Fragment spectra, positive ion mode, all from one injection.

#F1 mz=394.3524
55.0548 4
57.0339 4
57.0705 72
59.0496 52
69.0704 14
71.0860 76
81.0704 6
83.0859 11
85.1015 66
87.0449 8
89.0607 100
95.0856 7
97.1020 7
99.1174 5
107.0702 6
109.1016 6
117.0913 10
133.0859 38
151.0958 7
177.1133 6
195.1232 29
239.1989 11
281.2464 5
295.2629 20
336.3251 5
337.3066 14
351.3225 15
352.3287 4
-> C21H48NO5+; most likely C21H44O5 as [M+NH4]+. No structure assigned. Likely class: Organooxygen compounds.
Possible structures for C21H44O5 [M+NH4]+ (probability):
- 0.30 2-[2-[2-(2-tridecoxyethoxy)ethoxy]ethoxy]ethanol, CCCCCCCCCCCCCOCCOCCOCCOCCO
- 0.05 2-[2-[2-[2-(11-methyldodecoxy)ethoxy]ethoxy]ethoxy]ethanol, CC(C)CCCCCCCCCCOCCOCCOCCOCCO
- 0.65 not listed
Peak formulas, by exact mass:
- m/z 195.1232 C8H19O5+
- m/z 117.0913 C6H13O2+
- m/z 109.1016 C8H13+
- m/z 107.0702 C4H11O3+
- m/z 99.1174 C7H15+
- m/z 97.1020 C7H13+
- m/z 95.0856 C7H11+
- m/z 87.0449 C4H7O2+
- m/z 85.1015 C6H13+
- m/z 83.0859 C6H11+
- m/z 81.0704 C6H9+
- m/z 71.0860 C5H11+
- m/z 69.0704 C5H9+
- m/z 59.0496 C3H7O+
- m/z 57.0705 C4H9+
- m/z 57.0339 C3H5O+
- m/z 55.0548 C4H7+

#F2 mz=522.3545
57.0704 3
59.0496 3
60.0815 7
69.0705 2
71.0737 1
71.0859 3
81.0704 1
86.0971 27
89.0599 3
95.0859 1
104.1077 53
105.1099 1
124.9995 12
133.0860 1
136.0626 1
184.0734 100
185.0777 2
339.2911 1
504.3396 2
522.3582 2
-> lysophosphatidylcholine; LPC 18:1; C26H52NO7P; [M+H]+. Double-bond position and branching are not determined.
Peak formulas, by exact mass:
- m/z 522.3582 precursor
- m/z 184.0734 C5H15NO4P+
- m/z 124.9995 C2H6O4P+
- m/z 104.1077 C5H14NO+
- m/z 86.0971 C5H12N+
- m/z 60.0815 C3H10N+

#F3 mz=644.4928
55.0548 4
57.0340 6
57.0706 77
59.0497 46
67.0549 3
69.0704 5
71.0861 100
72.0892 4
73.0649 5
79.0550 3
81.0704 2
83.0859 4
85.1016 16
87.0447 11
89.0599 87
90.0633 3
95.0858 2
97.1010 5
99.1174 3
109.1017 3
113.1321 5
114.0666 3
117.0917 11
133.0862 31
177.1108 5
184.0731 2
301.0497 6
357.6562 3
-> C32H70NO11+; most likely C32H66O11 as [M+NH4]+. No structure assigned. Likely class: Organooxygen compounds.
Possible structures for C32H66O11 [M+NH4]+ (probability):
- 0.18 CCCCCCCCOCC(C)OCC(C)OCC(C)OCC(C)OCCOCCOCCOCCOCCOCCO (in silico)
- 0.04 CCCCCCCCCCCCOCCOCCOCCOCCOCCOCCOCCOCCOCCOCCO
- 0.78 not listed
Peak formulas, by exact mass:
- m/z 133.0862 C6H13O3+
- m/z 117.0917 C6H13O2+
- m/z 113.1321 C8H17+
- m/z 97.1010 C7H13+
- m/z 89.0599 C4H9O2+
- m/z 87.0447 C4H7O2+
- m/z 85.1016 C6H13+
- m/z 73.0649 C4H9O+
- m/z 71.0861 C5H11+
- m/z 69.0704 C5H9+
- m/z 59.0497 C3H7O+
- m/z 57.0706 C4H9+
- m/z 57.0340 C3H5O+

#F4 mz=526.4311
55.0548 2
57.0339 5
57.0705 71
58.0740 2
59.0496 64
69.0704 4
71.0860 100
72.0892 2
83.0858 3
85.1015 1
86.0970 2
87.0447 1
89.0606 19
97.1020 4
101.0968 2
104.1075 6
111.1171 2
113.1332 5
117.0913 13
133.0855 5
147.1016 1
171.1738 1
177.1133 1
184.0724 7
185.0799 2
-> C27H60NO8+; most likely C27H56O8 as [M+NH4]+. No structure assigned. Likely class: Organooxygen compounds.
Possible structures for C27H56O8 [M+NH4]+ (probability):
- 0.15 CCCCCCCCOCC(C)OCC(C)OCC(C)OCC(C)OCC(C)OCCOCCO (in silico)
- 0.03 CCCCCCCCCCCCCOCCOCCOCCOCCOCCOCCOCCO
- 0.82 not listed
Peak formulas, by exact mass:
- m/z 117.0913 C6H13O2+
- m/z 113.1332 C8H17+
- m/z 97.1020 C7H13+
- m/z 71.0860 C5H11+
- m/z 59.0496 C3H7O+
- m/z 57.0705 C4H9+
- m/z 57.0339 C3H5O+

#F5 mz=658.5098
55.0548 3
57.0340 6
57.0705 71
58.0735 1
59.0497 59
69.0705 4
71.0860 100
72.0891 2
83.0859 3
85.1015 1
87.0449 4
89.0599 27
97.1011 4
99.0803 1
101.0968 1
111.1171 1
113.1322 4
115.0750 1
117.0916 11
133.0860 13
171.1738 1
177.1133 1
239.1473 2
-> C33H72NO11+; most likely C33H68O11 as [M+NH4]+. No structure assigned. Likely class: Organooxygen compounds.
Possible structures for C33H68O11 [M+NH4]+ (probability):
- 0.19 CCCCCCCCOCC(C)OCC(C)OCC(C)OCC(C)OCC(C)OCCOCCOCCOCCOCCO (in silico)
- 0.81 not listed
Peak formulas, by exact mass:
- m/z 133.0860 C6H13O3+
- m/z 117.0916 C6H13O2+
- m/z 113.1322 C8H17+
- m/z 97.1011 C7H13+
- m/z 89.0599 C4H9O2+
- m/z 71.0860 C5H11+
- m/z 69.0705 C5H9+
- m/z 59.0497 C3H7O+
- m/z 57.0705 C4H9+
- m/z 57.0340 C3H5O+

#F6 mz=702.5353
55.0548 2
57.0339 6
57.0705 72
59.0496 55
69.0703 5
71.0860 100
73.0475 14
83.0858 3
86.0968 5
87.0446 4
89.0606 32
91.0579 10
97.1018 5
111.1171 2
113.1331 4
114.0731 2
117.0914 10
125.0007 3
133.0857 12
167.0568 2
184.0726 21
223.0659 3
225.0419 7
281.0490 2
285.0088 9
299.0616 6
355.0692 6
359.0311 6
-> C35H76NO12+; most likely C35H72O12 as [M+NH4]+. No structure assigned. Likely class: Organooxygen compounds.
Possible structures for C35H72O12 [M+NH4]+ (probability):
- 0.13 CCCCCCCCOCC(C)OCC(C)OCC(C)OCC(C)OCC(C)OCCOCCOCCOCCOCCOCCO (in silico)
- 0.07 CCCCCCCCCCCCCOCCOCCOCCOCCOCCOCCOCCOCCOCCOCCOCCO
- 0.80 not listed
Peak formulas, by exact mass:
- m/z 133.0857 C6H13O3+
- m/z 117.0914 C6H13O2+
- m/z 97.1018 C7H13+
- m/z 89.0606 C4H9O2+
- m/z 87.0446 C4H7O2+
- m/z 71.0860 C5H11+
- m/z 69.0703 C5H9+
- m/z 59.0496 C3H7O+
- m/z 57.0705 C4H9+
- m/z 57.0339 C3H5O+

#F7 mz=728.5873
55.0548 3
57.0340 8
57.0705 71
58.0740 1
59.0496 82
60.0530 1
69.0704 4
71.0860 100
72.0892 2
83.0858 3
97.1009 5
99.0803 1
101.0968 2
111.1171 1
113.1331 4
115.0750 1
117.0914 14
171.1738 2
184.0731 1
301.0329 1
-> C38H82NO11+; most likely C38H78O11 as [M+NH4]+. No structure assigned. Likely class: Organooxygen compounds.
Possible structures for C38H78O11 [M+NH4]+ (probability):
- 0.14 CCCCCCCCOC(C)COC(C)COC(C)COC(C)COC(C)COC(C)COC(C)COC(C)COC(C)COC(C)CO
- 0.09 CCCCCCCCOCC(C)OCC(C)OCC(C)OCC(C)OCC(C)OCC(C)OCC(C)OCC(C)OCC(C)OCC(C)O (in silico)
- 0.77 not listed
Peak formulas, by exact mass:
- m/z 117.0914 C6H13O2+
- m/z 113.1331 C8H17+
- m/z 97.1009 C7H13+
- m/z 71.0860 C5H11+
- m/z 69.0704 C5H9+
- m/z 59.0496 C3H7O+
- m/z 57.0705 C4H9+
- m/z 57.0340 C3H5O+

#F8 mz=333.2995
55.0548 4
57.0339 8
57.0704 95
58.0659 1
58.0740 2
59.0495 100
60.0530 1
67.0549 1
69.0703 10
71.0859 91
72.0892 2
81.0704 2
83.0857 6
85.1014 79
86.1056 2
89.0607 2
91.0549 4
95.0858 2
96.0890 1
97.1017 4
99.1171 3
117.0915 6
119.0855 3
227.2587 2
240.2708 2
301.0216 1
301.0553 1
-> C19H41O4+; most likely C19H40O4 as [M+H]+. No structure assigned.
Peak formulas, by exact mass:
- m/z 117.0915 C6H13O2+
- m/z 97.1017 C7H13+
- m/z 91.0549 C7H7+
- m/z 85.1014 C6H13+
- m/z 83.0857 C6H11+
- m/z 71.0859 C5H11+
- m/z 69.0703 C5H9+
- m/z 59.0495 C3H7O+
- m/z 57.0704 C4H9+
- m/z 57.0339 C3H5O+
- m/z 55.0548 C4H7+

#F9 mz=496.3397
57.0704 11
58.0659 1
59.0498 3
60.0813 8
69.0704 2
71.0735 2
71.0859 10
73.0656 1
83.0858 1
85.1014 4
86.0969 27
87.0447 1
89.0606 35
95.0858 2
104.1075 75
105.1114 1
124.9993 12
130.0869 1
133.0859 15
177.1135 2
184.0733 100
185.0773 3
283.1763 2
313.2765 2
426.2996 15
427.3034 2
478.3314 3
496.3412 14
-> Level 3: LPC 16:0 | C24H50NO7P | [M+H]+. The spectrum gives chain length, not branching or attachment site.
Peak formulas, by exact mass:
- m/z 496.3412 precursor
- m/z 426.2996 C20H45NO6P+ loss of C4H6O
- m/z 184.0733 C5H15NO4P+
- m/z 104.1075 C5H14NO+
- m/z 86.0969 C5H12N+
- m/z 85.1014 C6H13+
- m/z 71.0859 C5H11+
- m/z 60.0813 C3H10N+
- m/z 57.0704 C4H9+

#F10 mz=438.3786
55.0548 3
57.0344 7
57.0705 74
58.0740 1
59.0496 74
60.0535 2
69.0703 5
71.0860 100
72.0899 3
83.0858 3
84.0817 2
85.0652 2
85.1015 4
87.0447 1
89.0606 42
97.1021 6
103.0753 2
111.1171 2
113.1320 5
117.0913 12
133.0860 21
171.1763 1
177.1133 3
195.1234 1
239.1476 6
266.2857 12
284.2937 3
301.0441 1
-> C23H52NO6+; most likely C23H48O6 as [M+NH4]+. No structure assigned. Likely class: Organooxygen compounds.
Peak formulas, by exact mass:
- m/z 117.0913 C6H13O2+
- m/z 113.1320 C8H17+
- m/z 97.1021 C7H13+
- m/z 71.0860 C5H11+
- m/z 69.0703 C5H9+
- m/z 59.0496 C3H7O+
- m/z 57.0705 C4H9+
- m/z 57.0344 C3H5O+

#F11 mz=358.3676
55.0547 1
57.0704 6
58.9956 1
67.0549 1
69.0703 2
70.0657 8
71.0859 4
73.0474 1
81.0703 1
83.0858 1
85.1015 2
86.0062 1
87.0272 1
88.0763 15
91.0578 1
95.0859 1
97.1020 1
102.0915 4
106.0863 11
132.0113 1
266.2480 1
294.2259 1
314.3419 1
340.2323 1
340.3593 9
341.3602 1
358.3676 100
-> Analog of Lauryldiethanolamine (CCCCCCCCCCCCN(CCO)CCO); mass difference +84.0939, +C6H12. Formula C22H47NO2, [M+H]+. Suggests C6H12 more (longer chain). The formula is firmer than the structure.
Peak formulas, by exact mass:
- m/z 358.3676 precursor
- m/z 340.3593 C22H46NO+ loss of H2O
- m/z 314.3419 C20H44NO+ loss of C2H4O
- m/z 106.0863 C4H12NO2+
- m/z 102.0915 C5H12NO+
- m/z 88.0763 C4H10NO+
- m/z 85.1015 C6H13+
- m/z 71.0859 C5H11+
- m/z 70.0657 C4H8N+
- m/z 69.0703 C5H9+
- m/z 57.0704 C4H9+
- m/z 55.0547 C4H7+

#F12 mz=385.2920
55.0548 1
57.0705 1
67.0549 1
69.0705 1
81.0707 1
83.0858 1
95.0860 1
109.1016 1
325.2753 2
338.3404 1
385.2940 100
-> C20H42NaO5+; most likely C20H42O5 as [M+Na]+. No structure assigned. Likely class: Organooxygen compounds. This ion alone may not settle the call.
Peak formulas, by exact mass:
- m/z 385.2940 precursor
- m/z 325.2753 C20H37O3+ loss of H5NaO2
- m/z 109.1016 C8H13+
- m/z 95.0860 C7H11+
- m/z 83.0858 C6H11+
- m/z 81.0707 C6H9+
- m/z 69.0705 C5H9+
- m/z 67.0549 C5H7+
- m/z 57.0705 C4H9+
- m/z 55.0548 C4H7+

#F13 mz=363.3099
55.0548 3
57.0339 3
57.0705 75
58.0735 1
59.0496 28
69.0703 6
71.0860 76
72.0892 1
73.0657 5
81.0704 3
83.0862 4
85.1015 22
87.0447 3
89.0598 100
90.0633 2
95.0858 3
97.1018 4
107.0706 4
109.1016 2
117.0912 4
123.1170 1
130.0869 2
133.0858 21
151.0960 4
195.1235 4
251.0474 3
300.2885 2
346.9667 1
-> C20H43O5+; most likely C20H42O5 as [M+H]+. No structure assigned. Likely class: Organooxygen compounds.
Possible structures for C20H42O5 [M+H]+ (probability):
- 0.17 CCCCC(CC)COCC(C)OCC(C)OCC(C)OCC(C)O
- 0.14 CCCCCCCCOCC(C)OCC(C)OCC(C)OCC(C)O
- 0.07 3,6,9,12-Tetraoxatetracosan-1-ol, CCCCCCCCCCCCOCCOCCOCCOCCO
- 0.04 2-[2-[2-(2-octoxypropoxy)propoxy]propoxy]propan-1-ol, CCCCCCCCOC(C)COC(C)COC(C)COC(C)CO
- 0.03 CCCCC(CC)COC(C)COC(C)COC(C)COC(C)CO
- 0.55 not listed
Peak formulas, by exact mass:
- m/z 97.1018 C7H13+
- m/z 85.1015 C6H13+
- m/z 73.0657 C4H9O+
- m/z 71.0860 C5H11+
- m/z 69.0703 C5H9+
- m/z 59.0496 C3H7O+
- m/z 57.0705 C4H9+

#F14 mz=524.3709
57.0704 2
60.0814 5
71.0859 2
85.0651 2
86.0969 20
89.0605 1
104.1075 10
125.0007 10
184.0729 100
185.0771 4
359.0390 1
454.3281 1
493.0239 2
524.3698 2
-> Fragments are those of a lysophosphatidylcholine. Mass fits LPC 18:0, C26H54NO7P, as [M+H]+. The spectrum gives chain length, not branching or attachment site.
Peak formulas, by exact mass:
- m/z 524.3698 precursor
- m/z 184.0729 C9H12O4+•
- m/z 125.0007 C2H6O4P+
- m/z 104.1075 C5H14NO+
- m/z 86.0969 C5H12N+
- m/z 60.0814 C3H10N+

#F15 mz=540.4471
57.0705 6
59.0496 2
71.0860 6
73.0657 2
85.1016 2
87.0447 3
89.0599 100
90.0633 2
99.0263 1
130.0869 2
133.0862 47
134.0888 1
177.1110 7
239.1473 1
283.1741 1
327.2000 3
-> C28H62NO8+; most likely C28H58O8 as [M+NH4]+. No structure assigned. Likely class: Organooxygen compounds.
Possible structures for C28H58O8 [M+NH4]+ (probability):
- 0.38 CCCCCCCCCCCCCCOCCOCCOCCOCCOCCOCCOCCO
- 0.08 CCCCCCCCCCCCC(C)OCCOCCOCCOCCOCCOCCOCCO (in silico)
- 0.54 not listed
Peak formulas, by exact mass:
- m/z 71.0860 C5H11+
- m/z 57.0705 C4H9+

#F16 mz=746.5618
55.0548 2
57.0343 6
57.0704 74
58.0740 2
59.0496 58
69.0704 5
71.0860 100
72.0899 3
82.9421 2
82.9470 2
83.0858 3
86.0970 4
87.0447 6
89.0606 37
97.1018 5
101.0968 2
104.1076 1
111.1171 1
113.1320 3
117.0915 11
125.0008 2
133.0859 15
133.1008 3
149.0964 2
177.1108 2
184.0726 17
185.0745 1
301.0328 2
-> C37H80NO13+; most likely C37H76O13 as [M+NH4]+. No structure assigned. Likely class: Organooxygen compounds.
Possible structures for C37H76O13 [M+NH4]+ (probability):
- 0.16 CCCCCCCCOCC(C)OCC(C)OCC(C)OCC(C)OCC(C)OCCOCCOCCOCCOCCOCCOCCO (in silico)
- 0.03 CCCCCCCCCCCCCOCCOCCOCCOCCOCCOCCOCCOCCOCCOCCOCCOCCO
- 0.81 not listed
Peak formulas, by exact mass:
- m/z 133.0859 C6H13O3+
- m/z 117.0915 C6H13O2+
- m/z 97.1018 C7H13+
- m/z 89.0606 C4H9O2+
- m/z 87.0447 C4H7O2+
- m/z 71.0860 C5H11+
- m/z 69.0704 C5H9+
- m/z 59.0496 C3H7O+
- m/z 57.0704 C4H9+
- m/z 57.0343 C3H5O+

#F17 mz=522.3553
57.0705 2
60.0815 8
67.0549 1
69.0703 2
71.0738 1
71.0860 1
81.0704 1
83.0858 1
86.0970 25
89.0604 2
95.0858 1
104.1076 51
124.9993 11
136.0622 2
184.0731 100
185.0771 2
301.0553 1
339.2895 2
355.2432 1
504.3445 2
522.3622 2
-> [M+H]+ of LPC 18:1, C26H52NO7P (rule-based lipid annotation). The chain is known only by its carbons and double bonds.
Peak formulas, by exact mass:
- m/z 522.3622 precursor
- m/z 184.0731 C5H15NO4P+
- m/z 104.1076 C5H14NO+
- m/z 86.0970 C5H12N+
- m/z 60.0815 C3H10N+

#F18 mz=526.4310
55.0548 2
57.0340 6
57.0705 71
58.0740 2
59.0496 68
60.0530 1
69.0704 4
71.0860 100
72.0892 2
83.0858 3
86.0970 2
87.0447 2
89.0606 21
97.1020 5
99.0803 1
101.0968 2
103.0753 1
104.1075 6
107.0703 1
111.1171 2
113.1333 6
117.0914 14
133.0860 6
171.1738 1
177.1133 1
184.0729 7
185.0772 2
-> C27H60NO8+; most likely C27H56O8 as [M+NH4]+. No structure assigned. Likely class: Organooxygen compounds.
Possible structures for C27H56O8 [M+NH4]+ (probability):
- 0.15 CCCCCCCCOCC(C)OCC(C)OCC(C)OCC(C)OCC(C)OCCOCCO (in silico)
- 0.03 CCCCCCCCCCCCCOCCOCCOCCOCCOCCOCCOCCO
- 0.82 not listed
Peak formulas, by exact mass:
- m/z 117.0914 C6H13O2+
- m/z 113.1333 C8H17+
- m/z 97.1020 C7H13+
- m/z 71.0860 C5H11+
- m/z 59.0496 C3H7O+
- m/z 57.0705 C4H9+
- m/z 57.0340 C3H5O+

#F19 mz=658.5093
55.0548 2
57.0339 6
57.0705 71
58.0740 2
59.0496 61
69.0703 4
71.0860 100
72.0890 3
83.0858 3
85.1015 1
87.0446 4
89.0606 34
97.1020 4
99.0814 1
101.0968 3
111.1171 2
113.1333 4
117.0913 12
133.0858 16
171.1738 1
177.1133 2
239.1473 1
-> C33H72NO11+; most likely C33H68O11 as [M+NH4]+. No structure assigned. Likely class: Organooxygen compounds.
Possible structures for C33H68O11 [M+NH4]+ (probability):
- 0.19 CCCCCCCCOCC(C)OCC(C)OCC(C)OCC(C)OCC(C)OCCOCCOCCOCCOCCO (in silico)
- 0.81 not listed
Peak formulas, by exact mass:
- m/z 133.0858 C6H13O3+
- m/z 117.0913 C6H13O2+
- m/z 113.1333 C8H17+
- m/z 97.1020 C7H13+
- m/z 89.0606 C4H9O2+
- m/z 87.0446 C4H7O2+
- m/z 71.0860 C5H11+
- m/z 69.0703 C5H9+
- m/z 59.0496 C3H7O+
- m/z 57.0705 C4H9+
- m/z 57.0339 C3H5O+

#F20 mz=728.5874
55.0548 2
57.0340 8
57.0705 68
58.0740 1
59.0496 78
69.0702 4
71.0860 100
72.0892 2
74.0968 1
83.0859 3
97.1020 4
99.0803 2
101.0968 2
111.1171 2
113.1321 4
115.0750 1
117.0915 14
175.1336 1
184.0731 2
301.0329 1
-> C38H82NO11+; most likely C38H78O11 as [M+NH4]+. No structure assigned. Likely class: Organooxygen compounds.
Possible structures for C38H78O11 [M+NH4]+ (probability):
- 0.14 CCCCCCCCOC(C)COC(C)COC(C)COC(C)COC(C)COC(C)COC(C)COC(C)COC(C)COC(C)CO
- 0.09 CCCCCCCCOCC(C)OCC(C)OCC(C)OCC(C)OCC(C)OCC(C)OCC(C)OCC(C)OCC(C)OCC(C)O (in silico)
- 0.77 not listed
Peak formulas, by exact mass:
- m/z 117.0915 C6H13O2+
- m/z 97.1020 C7H13+
- m/z 71.0860 C5H11+
- m/z 69.0702 C5H9+
- m/z 59.0496 C3H7O+
- m/z 57.0705 C4H9+
- m/z 57.0340 C3H5O+

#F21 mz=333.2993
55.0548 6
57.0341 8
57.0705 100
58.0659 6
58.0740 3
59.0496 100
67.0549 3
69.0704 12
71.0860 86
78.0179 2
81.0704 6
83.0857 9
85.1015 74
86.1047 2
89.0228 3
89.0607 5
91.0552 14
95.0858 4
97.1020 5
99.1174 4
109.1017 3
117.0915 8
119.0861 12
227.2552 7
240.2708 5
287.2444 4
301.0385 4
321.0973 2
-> C19H41O4+; most likely C19H40O4 as [M+H]+. No structure assigned.
Peak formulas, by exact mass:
- m/z 119.0861 C9H11+
- m/z 117.0915 C6H13O2+
- m/z 99.1174 C7H15+
- m/z 97.1020 C7H13+
- m/z 95.0858 C7H11+
- m/z 91.0552 C7H7+
- m/z 85.1015 C6H13+
- m/z 83.0857 C6H11+
- m/z 81.0704 C6H9+
- m/z 71.0860 C5H11+
- m/z 69.0704 C5H9+
- m/z 59.0496 C3H7O+
- m/z 57.0705 C4H9+
- m/z 57.0341 C3H5O+
- m/z 55.0548 C4H7+

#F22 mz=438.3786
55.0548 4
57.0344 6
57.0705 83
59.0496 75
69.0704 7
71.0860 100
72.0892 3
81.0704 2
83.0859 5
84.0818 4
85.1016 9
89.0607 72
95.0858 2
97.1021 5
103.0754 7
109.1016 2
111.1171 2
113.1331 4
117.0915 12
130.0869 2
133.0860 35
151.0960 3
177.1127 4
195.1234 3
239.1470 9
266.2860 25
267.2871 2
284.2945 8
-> C23H52NO6+; most likely C23H48O6 as [M+NH4]+. No structure assigned. Likely class: Organooxygen compounds.
Peak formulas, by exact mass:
- m/z 117.0915 C6H13O2+
- m/z 103.0754 C5H11O2+
- m/z 97.1021 C7H13+
- m/z 85.1016 C6H13+
- m/z 83.0859 C6H11+
- m/z 71.0860 C5H11+
- m/z 69.0704 C5H9+
- m/z 59.0496 C3H7O+
- m/z 57.0705 C4H9+
- m/z 57.0344 C3H5O+

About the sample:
Species named by the depositors: Rattus norvegicus
Instrument: Thermo Q Exactive HF-X Orbitrap
Method: positive ion mode, reversed phase HSS T3
Run details: chromatography: Reversed phase; ACQUITY UPLC HSS T3 (100 x 2.1mm,1.8um); material: Rat H9C2 cell line
Title: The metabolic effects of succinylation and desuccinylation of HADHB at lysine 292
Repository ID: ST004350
